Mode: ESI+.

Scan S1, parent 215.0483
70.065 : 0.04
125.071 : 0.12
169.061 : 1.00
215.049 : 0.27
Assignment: Best ion formula, uncertain: C8H11N2O3S+. This ion alone may not settle the call. Estimated probability 0.79. Observed at 467 s.
Assigned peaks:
- m/z 70.065 C4H8N+
- m/z 125.071 C6H9N2O+ (C2H2O2S lost)
- m/z 169.061 C7H9N2O3+ (CH2S lost)
- m/z 215.049 precursor

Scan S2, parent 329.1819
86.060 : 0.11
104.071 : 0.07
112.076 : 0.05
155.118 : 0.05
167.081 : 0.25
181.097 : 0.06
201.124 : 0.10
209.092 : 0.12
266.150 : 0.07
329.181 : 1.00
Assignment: C14H25N4O5+; most likely C14H24N4O5 as [M+H]+. No structure assigned. Estimated probability 0.76. Observed at 469 s.
Assigned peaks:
- m/z 86.060 C4H8NO+
- m/z 104.071 C4H10NO2+
- m/z 112.076 C6H10NO+
- m/z 155.118 C8H15N2O+
- m/z 167.081 C8H11N2O2+
- m/z 181.097 C9H13N2O2+
- m/z 201.124 C9H17N2O3+
- m/z 209.092 C10H13N2O3+
- m/z 266.150 C13H20N3O3+ (CH5NO2 lost)
- m/z 329.181 precursor

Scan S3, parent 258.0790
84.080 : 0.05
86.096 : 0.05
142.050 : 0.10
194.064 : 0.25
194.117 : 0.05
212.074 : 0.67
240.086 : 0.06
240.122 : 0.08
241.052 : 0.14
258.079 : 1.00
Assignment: C11H16NO4S+; most likely C11H15NO4S as [M+H]+. No structure assigned. Estimated probability 0.84. Observed at 470 s.
Assigned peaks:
- m/z 84.080 C5H10N+
- m/z 86.096 C5H12N+
- m/z 142.050 C6H8NO3+
- m/z 194.064 C10H12NOS+ (CH2O2 + H2O lost)
- m/z 194.117 C11H16NO2+ (O2S lost)
- m/z 212.074 C10H14NO2S+ (CH2O2 lost)
- m/z 241.052 C11H13O4S+ (NH3 lost)
- m/z 258.079 precursor

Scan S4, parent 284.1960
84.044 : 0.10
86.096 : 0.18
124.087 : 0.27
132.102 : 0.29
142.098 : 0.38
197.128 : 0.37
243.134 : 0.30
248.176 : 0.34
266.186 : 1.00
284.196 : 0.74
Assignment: C14H26N3O3+; most likely C14H25N3O3 as [M+H]+. No structure assigned. Estimated probability 0.87. Observed at 470 s.
Assigned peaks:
- m/z 84.044 C4H6NO+
- m/z 86.096 C5H12N+
- m/z 124.087 C6H10N3+
- m/z 132.102 C6H14NO2+
- m/z 142.098 C6H12N3O+
- m/z 197.128 C10H17N2O2+ (C4H9NO lost)
- m/z 248.176 C14H22N3O+ (2 H2O lost)
- m/z 266.186 C14H24N3O2+ (H2O lost)
- m/z 284.196 precursor

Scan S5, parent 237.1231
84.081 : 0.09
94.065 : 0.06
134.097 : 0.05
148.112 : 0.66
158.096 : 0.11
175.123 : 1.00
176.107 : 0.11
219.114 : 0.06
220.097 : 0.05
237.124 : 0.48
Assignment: Ion formula C12H17N2O3+; adduct and structure open. Estimated probability 1.00. Observed at 471 s.
Assigned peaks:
- m/z 84.081 C5H10N+
- m/z 94.065 C6H8N+
- m/z 134.097 C9H12N+
- m/z 148.112 C10H14N+ (C2H3NO3 lost)
- m/z 158.096 C11H12N+ (CH5NO3 lost)
- m/z 175.123 C11H15N2+ (CH2O3 lost)
- m/z 176.107 C11H14NO+ (CH3NO2 lost)
- m/z 219.114 C12H15N2O2+ (H2O lost)
- m/z 220.097 C12H14NO3+ (NH3 lost)
- m/z 237.124 precursor

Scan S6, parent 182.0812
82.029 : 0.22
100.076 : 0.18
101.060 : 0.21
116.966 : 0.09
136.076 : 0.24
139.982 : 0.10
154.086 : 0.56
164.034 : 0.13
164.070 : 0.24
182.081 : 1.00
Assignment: Ion formula C9H12NO3+; adduct and structure open. May be an in-source fragment. Estimated probability 1.00. Observed at 471 s.
Assigned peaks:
- m/z 82.029 C4H4NO+
- m/z 100.076 C5H10NO+ (C4H2O2 lost)
- m/z 101.060 C5H9O2+ (C4H3NO lost)
- m/z 136.076 C8H10NO+ (CH2O2 lost)
- m/z 154.086 C8H12NO2+ (CO lost)
- m/z 164.070 C9H10NO2+ (H2O lost)
- m/z 182.081 precursor

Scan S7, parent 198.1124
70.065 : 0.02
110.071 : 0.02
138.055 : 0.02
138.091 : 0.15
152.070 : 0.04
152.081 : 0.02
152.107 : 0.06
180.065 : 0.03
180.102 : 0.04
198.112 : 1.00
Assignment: Ion formula C10H16NO3+; adduct and structure open. Estimated probability 0.99. Observed at 471 s.
Assigned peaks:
- m/z 70.065 C4H8N+
- m/z 138.055 C7H8NO2+ (C3H8O lost)
- m/z 138.091 C8H12NO+ (C2H4O2 lost)
- m/z 152.070 C8H10NO2+ (C2H6O lost)
- m/z 152.107 C9H14NO+ (CH2O2 lost)
- m/z 180.102 C10H14NO2+ (H2O lost)
- m/z 198.112 precursor

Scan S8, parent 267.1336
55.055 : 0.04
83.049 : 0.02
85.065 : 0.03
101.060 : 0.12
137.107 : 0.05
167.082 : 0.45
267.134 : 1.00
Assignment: Best ion formula, uncertain: C13H19N2O4+. Estimated probability 0.72. Observed at 472 s.
Assigned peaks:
- m/z 55.055 C4H7+
- m/z 83.049 C5H7O+
- m/z 85.065 C5H9O+
- m/z 101.060 C5H9O2+
- m/z 137.107 C8H13N2+
- m/z 167.082 C8H11N2O2+
- m/z 267.134 precursor

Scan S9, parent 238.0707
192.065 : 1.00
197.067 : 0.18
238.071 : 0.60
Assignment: C11H12NO5+; most likely C11H11NO5 as [M+H]+. No structure assigned. Estimated probability 0.74. Observed at 474 s.
Assigned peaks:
- m/z 192.065 C10H10NO3+ (CH2O2 lost)
- m/z 238.071 precursor

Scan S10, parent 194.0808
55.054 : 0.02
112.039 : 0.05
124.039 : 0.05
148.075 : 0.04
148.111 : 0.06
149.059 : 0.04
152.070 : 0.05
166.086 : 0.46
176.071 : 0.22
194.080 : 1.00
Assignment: Ion formula C10H12NO3+; adduct and structure open. Estimated probability 0.99. Observed at 475 s.
Assigned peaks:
- m/z 55.054 C4H7+
- m/z 112.039 C5H6NO2+ (C5H6O lost)
- m/z 124.039 C6H6NO2+ (C4H6O lost)
- m/z 148.075 C9H10NO+ (CH2O2 lost)
- m/z 149.059 C9H9O2+ (CH3NO lost)
- m/z 152.070 C8H10NO2+ (C2H2O lost)
- m/z 166.086 C9H12NO2+ (CO lost)
- m/z 176.071 C10H10NO2+ (H2O lost)
- m/z 194.080 precursor

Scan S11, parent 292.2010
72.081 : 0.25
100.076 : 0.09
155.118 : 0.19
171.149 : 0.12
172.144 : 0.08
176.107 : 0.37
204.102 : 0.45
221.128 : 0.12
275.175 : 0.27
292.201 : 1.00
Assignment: Ion formula C16H26N3O2+; adduct and structure open. Estimated probability 0.98. Observed at 476 s.
Assigned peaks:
- m/z 72.081 C4H10N+
- m/z 100.076 C5H10NO+
- m/z 155.118 C8H15N2O+
- m/z 171.149 C9H19N2O+
- m/z 172.144 C8H18N3O+
- m/z 176.107 C11H14NO+
- m/z 204.102 C12H14NO2+ (C4H12N2 lost)
- m/z 221.128 C12H17N2O2+ (C4H9N lost)
- m/z 275.175 C16H23N2O2+ (NH3 lost)
- m/z 292.201 precursor

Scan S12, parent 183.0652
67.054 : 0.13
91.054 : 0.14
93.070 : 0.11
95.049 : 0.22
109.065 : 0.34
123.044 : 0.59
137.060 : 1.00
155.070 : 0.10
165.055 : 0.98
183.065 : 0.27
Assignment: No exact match. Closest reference: 3,4-dihydroxyphenylglycol, OCC(O)c1ccc(O)c(O)c1 ([M+H-H2O]+ 153.0546), shifted by +30.0106 (+CH2O). That gives C9H11O4+. The formula is firmer than the structure. Observed at 476 s.
Assigned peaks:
- m/z 93.070 C7H9+ (C2H2O4 lost)
- m/z 95.049 C6H7O+ (C3H4O3 lost)
- m/z 109.065 C7H9O+ (C2H2O3 lost)
- m/z 123.044 C7H7O2+ (C2H4O2 lost)
- m/z 137.060 C8H9O2+ (CH2O2 lost)
- m/z 155.070 C8H11O3+ (CO lost)
- m/z 165.055 C9H9O3+ (H2O lost)
- m/z 183.065 precursor

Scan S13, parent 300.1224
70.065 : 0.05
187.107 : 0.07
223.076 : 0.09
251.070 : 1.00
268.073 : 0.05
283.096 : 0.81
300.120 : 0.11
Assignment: Ion formula C17H18NO4+; adduct and structure open. Estimated probability 1.00. Observed at 477 s.
Assigned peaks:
- m/z 70.065 C4H8N+
- m/z 223.076 C15H11O2+ (C2H7NO2 lost)
- m/z 251.070 C16H11O3+ (CH7NO lost)
- m/z 283.096 C17H15O4+ (NH3 lost)
- m/z 300.120 precursor

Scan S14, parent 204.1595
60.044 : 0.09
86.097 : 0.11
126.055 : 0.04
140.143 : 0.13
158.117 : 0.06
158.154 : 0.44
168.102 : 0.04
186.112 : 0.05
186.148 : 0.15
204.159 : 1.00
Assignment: C10H22NO3+; most likely C10H21NO3 as [M+H]+. No structure assigned. Likely class: Carboxylic acids and derivatives. Estimated probability 0.96. Observed at 477 s.
Assigned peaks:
- m/z 60.044 C2H6NO+
- m/z 86.097 C5H12N+
- m/z 140.143 C9H18N+ (CH2O2 + H2O lost)
- m/z 158.117 C8H16NO2+ (C2H6O lost)
- m/z 158.154 C9H20NO+ (CH2O2 lost)
- m/z 186.148 C10H20NO2+ (H2O lost)
- m/z 204.159 precursor
Structure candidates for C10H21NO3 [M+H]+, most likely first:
- 2-(2-hydroxybutylamino)-4-methylpentanoic acid, CCC(O)CNC(CC(C)C)C(=O)O 21%
- 2-(3-hydroxybutan-2-ylamino)-4-methylpentanoic acid, CC(C)CC(NC(C)C(C)O)C(=O)O 16%
- none of these 63%

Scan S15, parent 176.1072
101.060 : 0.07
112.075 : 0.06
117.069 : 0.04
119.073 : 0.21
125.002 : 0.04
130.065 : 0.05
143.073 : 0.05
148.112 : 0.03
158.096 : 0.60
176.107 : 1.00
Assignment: Ion formula C11H14NO+; adduct and structure open. Estimated probability 1.00. Observed at 477 s.
Assigned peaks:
- m/z 112.075 C6H10NO+ (C5H4 lost)
- m/z 117.069 C9H9+ (C2H5NO lost)
- m/z 119.073 C8H9N+•
- m/z 130.065 C9H8N+ (C2H6O lost)
- m/z 148.112 C10H14N+ (CO lost)
- m/z 158.096 C11H12N+ (H2O lost)
- m/z 176.107 precursor

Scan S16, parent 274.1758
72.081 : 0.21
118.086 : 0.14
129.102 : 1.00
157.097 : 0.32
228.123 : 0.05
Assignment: C12H24N3O4+; most likely C12H23N3O4 as [M+H]+. No structure assigned. Estimated probability 0.98. Observed at 478 s.
Assigned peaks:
- m/z 72.081 C4H10N+
- m/z 118.086 C5H12NO2+
- m/z 129.102 C6H13N2O+
- m/z 157.097 C7H13N2O2+
- m/z 228.123 C11H18NO4+ (CH6N2 lost)
Structure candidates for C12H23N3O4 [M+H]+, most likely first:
- Gly-Val-Val, CC(C)C(NC(=O)C(NC(=O)CN)C(C)C)C(=O)O 45%
- Val-Gly-Val, CC(C)C(N)C(=O)NCC(=O)NC(C(=O)O)C(C)C 5%
- none of these 50%

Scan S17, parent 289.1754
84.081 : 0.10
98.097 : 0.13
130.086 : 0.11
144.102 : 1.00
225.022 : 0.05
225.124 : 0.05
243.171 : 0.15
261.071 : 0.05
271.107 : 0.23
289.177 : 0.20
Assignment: C13H25N2O5+; most likely C13H24N2O5 as [M+H]+. No structure assigned. Likely class: Carboxylic acids and derivatives. Estimated probability 0.92. Observed at 478 s.
Assigned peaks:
- m/z 84.081 C5H10N+
- m/z 98.097 C6H12N+
- m/z 130.086 C6H12NO2+
- m/z 144.102 C7H14NO2+
- m/z 243.171 C12H23N2O3+ (CH2O2 lost)
- m/z 289.177 precursor

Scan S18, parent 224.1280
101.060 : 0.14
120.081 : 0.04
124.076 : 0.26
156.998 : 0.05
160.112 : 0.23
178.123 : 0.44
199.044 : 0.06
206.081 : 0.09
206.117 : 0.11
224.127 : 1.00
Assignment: Ion formula C12H18NO3+; adduct and structure open. Likely class: Carboxylic acids and derivatives. Estimated probability 1.00. Observed at 481 s.
Assigned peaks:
- m/z 101.060 C5H9O2+
- m/z 120.081 C8H10N+
- m/z 124.076 C7H10NO+
- m/z 160.112 C11H14N+ (CH2O2 + H2O lost)
- m/z 178.123 C11H16NO+ (CH2O2 lost)
- m/z 206.117 C12H16NO2+ (H2O lost)
- m/z 224.127 precursor

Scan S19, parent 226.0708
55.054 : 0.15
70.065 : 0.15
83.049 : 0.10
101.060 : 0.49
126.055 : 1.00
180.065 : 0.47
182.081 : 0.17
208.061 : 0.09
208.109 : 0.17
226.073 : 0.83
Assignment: C10H12NO5+; most likely C10H11NO5 as [M+H]+. No structure assigned. Estimated probability 0.84. Observed at 481 s.
Assigned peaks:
- m/z 55.054 C4H7+
- m/z 70.065 C4H8N+
- m/z 83.049 C5H7O+
- m/z 101.060 C5H9O2+
- m/z 126.055 C6H8NO2+
- m/z 180.065 C9H10NO3+ (CH2O2 lost)
- m/z 182.081 C9H12NO3+ (CO2 lost)
- m/z 208.061 C10H10NO4+ (H2O lost)
- m/z 226.073 precursor

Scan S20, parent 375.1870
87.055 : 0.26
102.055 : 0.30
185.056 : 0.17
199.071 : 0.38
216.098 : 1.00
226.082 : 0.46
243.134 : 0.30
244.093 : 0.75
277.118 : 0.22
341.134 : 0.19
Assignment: C15H27N4O7+; most likely C15H26N4O7 as [M+H]+. No structure assigned. Estimated probability 0.98. Observed at 481 s.
Assigned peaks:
- m/z 87.055 C3H7N2O+
- m/z 102.055 C4H8NO2+
- m/z 185.056 C7H9N2O4+
- m/z 199.071 C8H11N2O4+
- m/z 216.098 C8H14N3O4+
- m/z 226.082 C9H12N3O4+
- m/z 243.134 C11H19N2O4+
- m/z 244.093 C9H14N3O5+
- m/z 277.118 C14H17N2O4+ (CH10N2O3 lost)
Structure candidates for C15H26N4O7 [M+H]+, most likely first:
- Asn-Glu-Ile, CCC(C)C(NC(=O)C(CCC(=O)O)NC(=O)C(N)CC(N)=O)C(=O)O 7%
- Asn-Glu-Leu, CC(C)CC(NC(=O)C(CCC(=O)O)NC(=O)C(N)CC(N)=O)C(=O)O 6%
- none of these 87%

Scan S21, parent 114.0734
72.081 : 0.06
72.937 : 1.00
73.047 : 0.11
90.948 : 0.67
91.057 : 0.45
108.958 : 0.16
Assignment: Unknown. Observed at 482 s.

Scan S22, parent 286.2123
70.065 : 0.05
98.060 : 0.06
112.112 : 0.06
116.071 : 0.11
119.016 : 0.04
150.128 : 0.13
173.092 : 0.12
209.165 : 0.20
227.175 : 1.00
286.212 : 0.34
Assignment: Best ion formula, uncertain: C14H28N3O3+. Estimated probability 0.80. Observed at 483 s.
Assigned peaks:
- m/z 70.065 C4H8N+
- m/z 98.060 C5H8NO+
- m/z 112.112 C7H14N+
- m/z 116.071 C5H10NO2+
- m/z 150.128 C10H16N+
- m/z 173.092 C7H13N2O3+
- m/z 209.165 C12H21N2O+ (C2H7NO2 lost)
- m/z 227.175 C12H23N2O2+ (C2H5NO lost)
- m/z 286.212 precursor

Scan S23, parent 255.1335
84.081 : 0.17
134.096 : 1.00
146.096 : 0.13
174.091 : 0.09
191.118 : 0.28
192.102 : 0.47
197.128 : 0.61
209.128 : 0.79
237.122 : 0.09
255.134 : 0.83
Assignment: C12H19N2O4+; most likely C12H18N2O4 as [M+H]+. No structure assigned. Estimated probability 0.99. Observed at 484 s.
Assigned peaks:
- m/z 84.081 C5H10N+
- m/z 134.096 C9H12N+
- m/z 146.096 C10H12N+
- m/z 174.091 C11H12NO+ (CH7NO3 lost)
- m/z 191.118 C11H15N2O+ (CH2O2 + H2O lost)
- m/z 192.102 C11H14NO2+ (CH5NO2 lost)
- m/z 197.128 C10H17N2O2+ (C2H2O2 lost)
- m/z 209.128 C11H17N2O2+ (CH2O2 lost)
- m/z 255.134 precursor
Structure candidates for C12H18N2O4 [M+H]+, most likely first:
- pyrraline, NC(CCCCn1c(C=O)ccc1CO)C(=O)O 9%
- NC(CCCCn1cccc1C(=O)CO)C(=O)O (in silico) 5%
- none of these 86%

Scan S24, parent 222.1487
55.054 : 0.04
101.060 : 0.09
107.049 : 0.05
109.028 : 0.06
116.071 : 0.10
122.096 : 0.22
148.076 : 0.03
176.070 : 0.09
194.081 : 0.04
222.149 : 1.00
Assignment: Ion formula C13H20NO2+; adduct and structure open. Estimated probability 0.99. Observed at 485 s.
Assigned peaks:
- m/z 55.054 C4H7+
- m/z 101.060 C5H9O2+
- m/z 107.049 C7H7O+
- m/z 109.028 C6H5O2+
- m/z 116.071 C5H10NO2+
- m/z 122.096 C8H12N+
- m/z 148.076 C9H10NO+ (C4H10O lost)
- m/z 222.149 precursor

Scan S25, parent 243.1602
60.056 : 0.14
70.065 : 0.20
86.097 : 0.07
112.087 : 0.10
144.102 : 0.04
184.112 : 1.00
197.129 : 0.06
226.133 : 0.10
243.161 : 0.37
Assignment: Ion formula C14H19N4+; adduct and structure open. Estimated probability 0.98. Observed at 485 s.
Assigned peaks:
- m/z 70.065 C4H8N+
- m/z 86.097 C5H12N+
- m/z 112.087 C5H10N3+
- m/z 184.112 C13H14N+ (CH5N3 lost)
- m/z 226.133 C14H16N3+ (NH3 lost)
- m/z 243.161 precursor

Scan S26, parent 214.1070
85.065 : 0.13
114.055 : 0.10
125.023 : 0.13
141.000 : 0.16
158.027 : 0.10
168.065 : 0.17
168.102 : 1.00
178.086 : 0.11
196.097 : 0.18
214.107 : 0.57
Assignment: C10H16NO4+; most likely C10H15NO4 as [M+H]+. No structure assigned. Estimated probability 0.84. Observed at 488 s.
Assigned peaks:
- m/z 85.065 C5H9O+
- m/z 114.055 C5H8NO2+
- m/z 125.023 C6H5O3+ (C4H11NO lost)
- m/z 168.065 C8H10NO3+ (C2H6O lost)
- m/z 168.102 C9H14NO2+ (CH2O2 lost)
- m/z 178.086 C10H12NO2+ (2 H2O lost)
- m/z 196.097 C10H14NO3+ (H2O lost)
- m/z 214.107 precursor

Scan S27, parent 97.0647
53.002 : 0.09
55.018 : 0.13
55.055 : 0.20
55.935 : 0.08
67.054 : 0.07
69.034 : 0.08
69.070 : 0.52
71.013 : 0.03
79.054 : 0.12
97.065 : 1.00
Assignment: Ion formula C6H9O+; adduct and structure open. Estimated probability 1.00. Observed at 489 s.
Assigned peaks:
- m/z 53.002 C3HO+ (C3H8 lost)
- m/z 55.018 C3H3O+ (C3H6 lost)
- m/z 55.055 C4H7+ (C2H2O lost)
- m/z 67.054 C5H7+ (CH2O lost)
- m/z 69.034 C4H5O+ (C2H4 lost)
- m/z 69.070 C5H9+ (CO lost)
- m/z 79.054 C6H7+ (H2O lost)
- m/z 97.065 precursor

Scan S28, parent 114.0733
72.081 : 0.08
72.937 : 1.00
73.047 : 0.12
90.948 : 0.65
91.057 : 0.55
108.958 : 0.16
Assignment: Not annotated. Observed at 489 s.

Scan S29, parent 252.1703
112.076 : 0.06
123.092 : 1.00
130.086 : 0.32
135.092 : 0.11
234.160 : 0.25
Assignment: Ion formula C13H22N3O2+; adduct and structure open. Estimated probability 0.90. Observed at 490 s.
Assigned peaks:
- m/z 112.076 C6H10NO+
- m/z 123.092 C7H11N2+
- m/z 130.086 C6H12NO2+
- m/z 135.092 C8H11N2+
- m/z 234.160 C13H20N3O+ (H2O lost)

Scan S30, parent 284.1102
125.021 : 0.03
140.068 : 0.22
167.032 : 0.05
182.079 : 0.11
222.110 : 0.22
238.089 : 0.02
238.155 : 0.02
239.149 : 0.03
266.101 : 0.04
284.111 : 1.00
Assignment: C11H19NNaO6+; most likely C11H19NO6 as [M+Na]+. No structure assigned. Estimated probability 0.98. Observed at 490 s.
Assigned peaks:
- m/z 125.021 C4H6NaO3+
- m/z 140.068 C5H11NNaO2+
- m/z 167.032 C6H8NaO4+
- m/z 182.079 C7H13NNaO3+
- m/z 222.110 C10H17NNaO3+ (CH2O3 lost)
- m/z 266.101 C11H17NNaO5+ (H2O lost)
- m/z 284.111 precursor

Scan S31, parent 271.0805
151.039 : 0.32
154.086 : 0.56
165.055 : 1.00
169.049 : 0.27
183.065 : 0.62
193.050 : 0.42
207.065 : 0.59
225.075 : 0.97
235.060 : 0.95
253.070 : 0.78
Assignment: Ion C12H15O7+; neutral C12H14O7, RDBE 6; structure open. Observed at 490 s.
Assigned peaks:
- m/z 151.039 C8H7O3+
- m/z 165.055 C9H9O3+
- m/z 169.049 C8H9O4+
- m/z 183.065 C9H11O4+ (C3H4O3 lost)
- m/z 193.050 C10H9O4+ (C2H6O3 lost)
- m/z 207.065 C11H11O4+ (CH2O2 + H2O lost)
- m/z 225.075 C11H13O5+ (CH2O2 lost)
- m/z 235.060 C12H11O5+ (2 H2O lost)
- m/z 253.070 C12H13O6+ (H2O lost)

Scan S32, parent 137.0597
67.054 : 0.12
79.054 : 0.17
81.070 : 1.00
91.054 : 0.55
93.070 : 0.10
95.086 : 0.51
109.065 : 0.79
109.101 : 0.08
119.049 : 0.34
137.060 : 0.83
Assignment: Ion formula C8H9O2+; adduct and structure open. Estimated probability 1.00. Observed at 490 s.
Assigned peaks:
- m/z 67.054 C5H7+ (C3H2O2 lost)
- m/z 79.054 C6H7+ (C2H2O2 lost)
- m/z 81.070 C6H9+ (C2O2 lost)
- m/z 91.054 C7H7+ (CH2O2 lost)
- m/z 93.070 C7H9+ (CO2 lost)
- m/z 109.065 C7H9O+ (CO lost)
- m/z 119.049 C8H7O+ (H2O lost)
- m/z 137.060 precursor
Structure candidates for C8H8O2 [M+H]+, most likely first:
- 3-ethylcyclohexa-3,5-diene-1,2-dione, CCC1=CC=CC(=O)C1=O 10%
- 4-ethylcyclohexa-3,5-diene-1,2-dione, CCC1=CC(=O)C(=O)C=C1 6%
- CC(O)=C1C=CC=CC1=O 4%
- 2-hydroxy-3-methylcyclohepta-2,4,6-trien-1-one, Cc1ccccc(=O)c1O 4%
- none of these 76%

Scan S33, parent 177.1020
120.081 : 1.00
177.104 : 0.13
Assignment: Ion formula C10H13N2O+; adduct and structure open. May be an in-source fragment. Estimated probability 1.00. Observed at 491 s.
Assigned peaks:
- m/z 120.081 C8H10N+ (C2H3NO lost)
- m/z 177.104 precursor

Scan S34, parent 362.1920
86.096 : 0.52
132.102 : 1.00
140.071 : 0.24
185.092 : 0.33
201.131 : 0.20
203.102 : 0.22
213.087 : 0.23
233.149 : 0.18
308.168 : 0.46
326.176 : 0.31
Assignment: C15H28N3O7+; most likely C15H27N3O7 as [M+H]+. No structure assigned. Estimated probability 0.91. Observed at 493 s.
Assigned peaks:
- m/z 86.096 C5H12N+
- m/z 132.102 C6H14NO2+
- m/z 140.071 C7H10NO2+
- m/z 185.092 C8H13N2O3+
- m/z 203.102 C8H15N2O4+
- m/z 213.087 C9H13N2O4+
- m/z 233.149 C10H21N2O4+
Structure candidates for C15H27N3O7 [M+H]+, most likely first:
- Glu-Thr-Leu, CC(C)CC(NC(=O)C(NC(=O)C(N)CCC(=O)O)C(C)O)C(=O)O 7%
- Glu-Thr-Ile, CCC(C)C(NC(=O)C(NC(=O)C(N)CCC(=O)O)C(C)O)C(=O)O 4%
- none of these 89%

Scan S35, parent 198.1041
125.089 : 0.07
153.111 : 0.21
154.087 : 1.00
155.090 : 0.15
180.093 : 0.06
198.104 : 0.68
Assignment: No confident match or formula. Observed at 494 s.

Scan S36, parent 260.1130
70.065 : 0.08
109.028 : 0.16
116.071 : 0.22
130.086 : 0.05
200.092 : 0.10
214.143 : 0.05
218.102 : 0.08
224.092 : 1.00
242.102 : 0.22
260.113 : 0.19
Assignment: C11H18NO6+; most likely C11H17NO6 as [M+H]+. No structure assigned. Estimated probability 0.90. Observed at 495 s.
Assigned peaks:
- m/z 70.065 C4H8N+
- m/z 109.028 C6H5O2+
- m/z 116.071 C5H10NO2+
- m/z 130.086 C6H12NO2+
- m/z 200.092 C9H14NO4+ (C2H4O2 lost)
- m/z 218.102 C9H16NO5+ (C2H2O lost)
- m/z 224.092 C11H14NO4+ (2 H2O lost)
- m/z 242.102 C11H16NO5+ (H2O lost)
- m/z 260.113 precursor
Structure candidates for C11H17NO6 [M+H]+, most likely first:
- CC(O)(CC(=O)O)CC(=O)N1CCCC1C(=O)O (in silico) 19%
- none of these 81%

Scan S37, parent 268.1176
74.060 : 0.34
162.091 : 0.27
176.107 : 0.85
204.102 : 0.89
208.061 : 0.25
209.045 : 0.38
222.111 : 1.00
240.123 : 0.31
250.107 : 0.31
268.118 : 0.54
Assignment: C13H18NO5+; most likely C13H17NO5 as [M+H]+. No structure assigned. Estimated probability 0.94. Observed at 496 s.
Assigned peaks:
- m/z 74.060 C3H8NO+
- m/z 162.091 C10H12NO+
- m/z 176.107 C11H14NO+ (C2H4O4 lost)
- m/z 204.102 C12H14NO2+ (CH2O2 + H2O lost)
- m/z 208.061 C10H10NO4+ (C3H8O lost)
- m/z 209.045 C10H9O5+ (C3H9N lost)
- m/z 222.111 C12H16NO3+ (CH2O2 lost)
- m/z 240.123 C12H18NO4+ (CO lost)
- m/z 250.107 C13H16NO4+ (H2O lost)
- m/z 268.118 precursor

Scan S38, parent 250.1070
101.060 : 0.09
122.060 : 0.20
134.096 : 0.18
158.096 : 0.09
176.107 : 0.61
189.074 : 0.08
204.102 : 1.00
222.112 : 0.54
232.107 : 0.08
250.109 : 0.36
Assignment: Ion formula C13H16NO4+; adduct and structure open. Estimated probability 1.00. Co-elutes with S37, which gives this ion as a fragment: possibly formed in the source. Observed at 496 s.
Assigned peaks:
- m/z 101.060 C5H9O2+
- m/z 122.060 C7H8NO+
- m/z 134.096 C9H12N+
- m/z 158.096 C11H12N+ (C2H4O4 lost)
- m/z 176.107 C11H14NO+ (C2H2O3 lost)
- m/z 204.102 C12H14NO2+ (CH2O2 lost)
- m/z 222.112 C12H16NO3+ (CO lost)
- m/z 250.109 precursor

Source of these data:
Species: Homo sapiens
Sample: material: stool; method: LC-MS/MS positive, data-dependent MS2 setting IE1; treatment: vegan diet; extract: wet
Data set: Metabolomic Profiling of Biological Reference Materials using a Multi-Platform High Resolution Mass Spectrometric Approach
Keywords: Metabolomics, Biofluid
Repository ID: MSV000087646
